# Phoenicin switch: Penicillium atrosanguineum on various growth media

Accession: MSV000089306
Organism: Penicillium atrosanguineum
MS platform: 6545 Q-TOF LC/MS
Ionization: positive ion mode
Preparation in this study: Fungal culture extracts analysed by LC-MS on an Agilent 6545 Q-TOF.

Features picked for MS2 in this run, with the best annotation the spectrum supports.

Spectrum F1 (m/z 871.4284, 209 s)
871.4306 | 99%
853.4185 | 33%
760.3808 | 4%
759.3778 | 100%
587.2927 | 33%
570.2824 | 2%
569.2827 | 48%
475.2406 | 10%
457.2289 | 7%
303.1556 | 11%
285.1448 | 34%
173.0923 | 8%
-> Ion C39H63N6O16+, likely [M+H]+ of C39H62N6O16; structure open.
Chance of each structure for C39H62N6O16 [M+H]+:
  CC(=O)NC(CCCN(O)C(=O)C=C(C)CCOC(=O)C(CCCN(O)C(=O)C=C(C)CCOC(=O)C(CCCN(O)C(=O)C=C(C)CCO)NC(C)=O)NC(C)=O)C(=O)O (in silico) (0.22)
  none of these (0.78)
Peak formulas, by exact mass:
  871.4306 C39H63N6O16+ (precursor)
  853.4185 C39H61N6O15+ (loss of H2O)
  173.0923 C7H13N2O3+

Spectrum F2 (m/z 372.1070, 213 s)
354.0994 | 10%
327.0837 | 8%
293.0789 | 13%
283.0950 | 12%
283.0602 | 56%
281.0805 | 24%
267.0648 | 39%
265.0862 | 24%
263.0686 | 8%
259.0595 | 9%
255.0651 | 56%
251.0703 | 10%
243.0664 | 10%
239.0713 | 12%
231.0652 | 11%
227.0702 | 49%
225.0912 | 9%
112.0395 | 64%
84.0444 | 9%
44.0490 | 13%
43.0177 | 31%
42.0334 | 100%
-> Ion C19H18NO7+, likely [M+H]+ of C19H17NO7; structure open.
Chance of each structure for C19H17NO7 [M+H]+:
  CC(=O)c1c(O)c(C)c(O)c2c1OC1=CC(=O)C(=C(C)NC=O)C(=O)C12C (in silico) (0.07)
  CC(=O)c1c(O)c(C)c(O)c2c1OC1=CC(=O)C(=C(O)C=CN)C(=O)C12C (in silico) (0.05)
  none of these (0.88)
Peak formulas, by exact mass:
  283.0950 C17H15O4+ (loss of C2H3NO3)
  283.0602 C16H11O5+ (loss of C3H7NO2)
  281.0805 C17H13O4+ (loss of C2H5NO3)
  267.0648 C16H11O4+
  265.0862 C17H13O3+
  259.0595 C14H11O5+
  255.0651 C15H11O4+
  251.0703 C16H11O3+
  243.0664 C17H9NO+•
  231.0652 C13H11O4+
  227.0702 C14H11O3+
  225.0912 C15H13O2+
  112.0395 C5H6NO2+
  84.0444 C4H6NO+
  44.0490 C2H6N+
  43.0177 C2H3O+
  42.0334 C2H4N+

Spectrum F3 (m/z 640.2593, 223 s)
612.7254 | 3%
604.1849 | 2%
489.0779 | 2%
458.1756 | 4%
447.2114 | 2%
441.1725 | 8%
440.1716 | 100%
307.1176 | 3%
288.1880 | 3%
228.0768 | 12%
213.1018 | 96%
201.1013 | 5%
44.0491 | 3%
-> Unknown.

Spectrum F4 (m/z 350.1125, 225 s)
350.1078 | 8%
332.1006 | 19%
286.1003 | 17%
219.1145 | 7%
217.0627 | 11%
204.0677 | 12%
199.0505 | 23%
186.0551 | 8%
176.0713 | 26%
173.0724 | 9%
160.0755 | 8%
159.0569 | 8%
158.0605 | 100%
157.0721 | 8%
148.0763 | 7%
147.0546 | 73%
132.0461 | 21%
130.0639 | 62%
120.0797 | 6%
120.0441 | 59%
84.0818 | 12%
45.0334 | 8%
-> Ion C19H16N3O4+, likely [M+H]+ of C19H15N3O4; structure open.
Peak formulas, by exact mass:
  204.0677 C14H8N2+•
  199.0505 C11H7N2O2+
  186.0551 C11H8NO2+
  176.0713 C10H10NO2+
  160.0755 C10H10NO+
  158.0605 C10H8NO+
  148.0763 C9H10NO+
  147.0546 C8H7N2O+
  130.0639 C9H8N+
  120.0797 C8H10N+
  120.0441 C7H6NO+
  45.0334 C2H5O+

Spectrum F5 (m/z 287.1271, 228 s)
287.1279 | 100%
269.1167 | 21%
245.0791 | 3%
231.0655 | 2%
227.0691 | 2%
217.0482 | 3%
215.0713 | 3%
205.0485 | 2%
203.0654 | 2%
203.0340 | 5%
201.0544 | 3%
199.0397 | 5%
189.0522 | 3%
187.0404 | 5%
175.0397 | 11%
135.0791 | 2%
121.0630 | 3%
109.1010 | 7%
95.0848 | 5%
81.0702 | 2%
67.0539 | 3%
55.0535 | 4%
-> Composition C17H19O4+; not identified further.
Peak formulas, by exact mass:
  287.1279 C17H19O4+ (precursor)
  269.1167 C17H17O3+ (loss of H2O)
  231.0655 C13H11O4+ (loss of C4H8)
  227.0691 C14H11O3+ (loss of C3H8O)
  217.0482 C12H9O4+ (loss of C5H10)
  205.0485 C11H9O4+ (loss of C6H10)
  203.0340 C11H7O4+ (loss of C6H12)
  201.0544 C12H9O3+ (loss of C5H10O)
  109.1010 C8H13+
  95.0848 C7H11+
  81.0702 C6H9+
  67.0539 C5H7+
  55.0535 C4H7+

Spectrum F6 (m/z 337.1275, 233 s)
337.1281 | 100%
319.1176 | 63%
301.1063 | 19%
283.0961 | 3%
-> Ion C17H21O7+, likely [M+H]+ of C17H20O7; structure open.
Peak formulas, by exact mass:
  337.1281 C17H21O7+ (precursor)
  319.1176 C17H19O6+ (loss of H2O)
  301.1063 C17H17O5+ (loss of 2 H2O)
  283.0961 C17H15O4+ (loss of 3 H2O)

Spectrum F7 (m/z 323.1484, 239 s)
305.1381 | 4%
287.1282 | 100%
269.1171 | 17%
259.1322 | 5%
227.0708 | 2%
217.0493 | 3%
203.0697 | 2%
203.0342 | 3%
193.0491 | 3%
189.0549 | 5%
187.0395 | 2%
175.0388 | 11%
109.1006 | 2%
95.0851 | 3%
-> Ion C17H23O6+, likely [M+H]+ of C17H22O6; structure open.
Peak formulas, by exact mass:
  287.1282 C17H19O4+ (loss of 2 H2O)
  269.1171 C17H17O3+ (loss of 3 H2O)
  259.1322 C16H19O3+ (loss of CH2O2 + H2O)
  189.0549 C11H9O3+
  175.0388 C10H7O3+

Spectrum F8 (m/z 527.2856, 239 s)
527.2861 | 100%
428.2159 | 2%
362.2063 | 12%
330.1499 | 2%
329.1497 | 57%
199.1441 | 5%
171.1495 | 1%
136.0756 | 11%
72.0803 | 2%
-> Ion C28H39N4O6+, likely [M+H]+ of C28H38N4O6; structure open.
Chance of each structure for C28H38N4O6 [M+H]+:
  CC(C)C(N)C(=O)NC(C(=O)NC(Cc1ccc(O)cc1)C(=O)NC(Cc1ccccc1)C(=O)O)C(C)C (in silico) (0.10)
  none of these (0.90)
Peak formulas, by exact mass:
  527.2861 C28H39N4O6+ (precursor)
  362.2063 C19H28N3O4+
  329.1497 C18H21N2O4+
  199.1441 C10H19N2O2+
  136.0756 C8H10NO+

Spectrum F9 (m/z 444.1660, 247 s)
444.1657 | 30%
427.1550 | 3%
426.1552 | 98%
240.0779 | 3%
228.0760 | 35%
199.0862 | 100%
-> Composition C24H22N5O4+; not identified further.
Peak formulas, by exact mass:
  444.1657 C24H22N5O4+ (precursor)
  426.1552 C24H20N5O3+ (loss of H2O)
  228.0760 C12H10N3O2+
  199.0862 C12H11N2O+

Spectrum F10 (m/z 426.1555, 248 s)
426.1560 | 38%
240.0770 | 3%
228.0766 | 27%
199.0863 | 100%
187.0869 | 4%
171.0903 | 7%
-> Composition C24H20N5O3+; not identified further. Likely class: Diazanaphthalenes.
Chance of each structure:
  BRD-K35234321-001-01-9, CC1C(=O)N2c3ccccc3C3(O)CC4C(=O)NC(C)(c5nc6ccccc6c(=O)n54)N1C23 as [M+H-H2O]+ (0.18)
  Fumiquinazoline, CC1NC2N(C1=O)c1ccccc1C21CC2C(=O)NC(C)(O1)c1nc3ccccc3c(=O)n12 as [M+H-H2O]+ (0.13)
  O=C1NC2c3nc4ccccc4c(=O)n3C1CC21c2ccccc2N2C(=O)C3(CC3)NC21 as [M+H]+ (in silico) (0.04)
  none of these (0.65)
Peak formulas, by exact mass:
  426.1560 C24H20N5O3+ (precursor)
  228.0766 C12H10N3O2+
  199.0863 C12H11N2O+

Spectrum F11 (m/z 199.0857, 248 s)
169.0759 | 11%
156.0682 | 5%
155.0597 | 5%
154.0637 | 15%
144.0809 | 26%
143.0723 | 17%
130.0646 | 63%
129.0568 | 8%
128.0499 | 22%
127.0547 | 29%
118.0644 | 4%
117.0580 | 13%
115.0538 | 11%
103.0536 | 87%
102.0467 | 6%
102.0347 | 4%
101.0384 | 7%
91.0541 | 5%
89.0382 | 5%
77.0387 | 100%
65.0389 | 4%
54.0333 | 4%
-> Ion C12H11N2O+, likely [M+H]+ of C12H10N2O; structure open.
Peak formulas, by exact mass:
  169.0759 C11H9N2+ (loss of CH2O)
  155.0597 C10H7N2+ (loss of C2H4O)
  144.0809 C10H10N+ (loss of C2HNO)
  143.0723 C10H9N+•
  130.0646 C9H8N+ (loss of C3H3NO)
  128.0499 C9H6N+ (loss of C3H5NO)
  127.0547 C10H7+ (loss of C2H4N2O)
  117.0580 C8H7N+•
  115.0538 C9H7+ (loss of C3H4N2O)
  103.0536 C8H7+ (loss of C4H4N2O)
  101.0384 C8H5+ (loss of C4H6N2O)
  91.0541 C7H7+
  89.0382 C7H5+
  77.0387 C6H5+
  54.0333 C3H4N+

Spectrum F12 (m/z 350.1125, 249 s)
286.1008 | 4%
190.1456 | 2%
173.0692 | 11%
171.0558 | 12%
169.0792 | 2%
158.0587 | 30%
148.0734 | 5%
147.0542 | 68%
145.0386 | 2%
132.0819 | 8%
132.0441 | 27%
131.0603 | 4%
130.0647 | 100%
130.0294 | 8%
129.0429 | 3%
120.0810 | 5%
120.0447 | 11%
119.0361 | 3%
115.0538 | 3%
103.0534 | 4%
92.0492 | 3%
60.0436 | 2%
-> Ion C19H16N3O4+, likely [M+H]+ of C19H15N3O4; structure open.
Peak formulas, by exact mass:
  171.0558 C10H7N2O+
  147.0542 C8H7N2O+
  132.0441 C8H6NO+
  130.0647 C9H8N+
  120.0810 C8H10N+
  120.0447 C7H6NO+
  103.0534 C8H7+
